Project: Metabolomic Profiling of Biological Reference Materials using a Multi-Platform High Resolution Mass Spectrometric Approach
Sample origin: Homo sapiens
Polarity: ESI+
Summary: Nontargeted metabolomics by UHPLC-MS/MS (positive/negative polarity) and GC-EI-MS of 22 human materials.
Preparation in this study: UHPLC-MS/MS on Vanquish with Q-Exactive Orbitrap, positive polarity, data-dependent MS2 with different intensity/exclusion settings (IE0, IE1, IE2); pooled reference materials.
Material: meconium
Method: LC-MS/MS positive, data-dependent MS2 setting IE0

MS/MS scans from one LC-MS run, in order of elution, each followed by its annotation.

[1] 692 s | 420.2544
strong (>30%): 281.2262 [C21H29+] 299.2366 [C21H31O+] 420.2569 [C24H38NO3S+ precursor]
medium (5-30%): 81.0699 [C6H9+] 95.0855 [C7H11+] 121.1010 [C9H13+] 122.0270 [C3H8NO2S+] 131.0854 [C10H11+] 133.1011 [C10H13+] 135.1168 [C10H15+] 145.1010 [C11H13+] 147.1169 [C11H15+] 149.1324 [C11H17+] 151.1118 [C10H15O+] 157.1012 [C12H13+] 159.1167 [C12H15+] 171.1168 [C13H15+] 173.1325 [C13H17+] 185.1324 [C14H17+] 187.1479 [C14H19+] 199.1480 [C15H19+] 201.1639 [C15H21+] 211.1485 [C16H19+] 213.1638 [C16H21+] 225.1634 [C17H21+] 239.1796 [C18H23+] 313.1967 403.2310 [C24H35O3S+ (loss of NH3)]
What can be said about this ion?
Best ion formula, uncertain: C24H38NO3S+. Confidence 0.90.

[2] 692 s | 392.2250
strong (>30%): 253.1949 [C19H25+] 271.2054 [C19H27O+] 392.2249 [C22H34NO3S+ precursor]
medium (5-30%): 81.0698 [C6H9+] 88.0393 [C3H6NO2+] 107.0855 [C8H11+] 122.0269 [C3H8NO2S+] 143.0856 [C11H11+] 145.1012 [C11H13+] 147.1169 [C11H15+] 157.1013 [C12H13+] 159.1168 [C12H15+] 171.1167 [C13H15+] 197.1324 [C15H17+] 199.1483 [C15H19+] 374.2145 [C22H32NO2S+ (loss of H2O)]
weak (<5%): 95.0854 121.1011 [C9H13+] 131.0856 133.1010 135.1168 161.1324 173.1324 183.1169 189.1270 211.1481 305.1928 [C19H29OS+ (loss of C3H5NO2)] 375.1991 [C22H31O3S+ (loss of NH3)]
Annotation?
Best ion formula, uncertain: C22H34NO3S+. Confidence 0.69.

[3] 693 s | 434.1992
strong (>30%): 122.0270 [C3H8NO2S+] 159.0804 [C11H11O+] 253.1585 [C18H21O+]
medium (5-30%): 81.0699 [C6H9+] 95.0855 [C7H11+] 107.0855 [C8H11+] 130.0500 [C5H8NO3+] 133.0648 [C9H9O+] 157.0648 [C11H9O+] 164.0376 [C5H10NO3S+] 209.1535 [C13H21O2+] 271.1691 [C18H23O2+]
weak (<5%): 93.0699 [C7H9+] 109.1012 118.0320 121.0649 146.0271 149.1326 173.1322 191.1431 197.0960 277.2171 313.2161 [C21H29O2+] 416.2495
What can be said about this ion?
Likely formula C23H31NO5S ([M+H]+, ion C23H32NO5S+). Confidence 0.94.
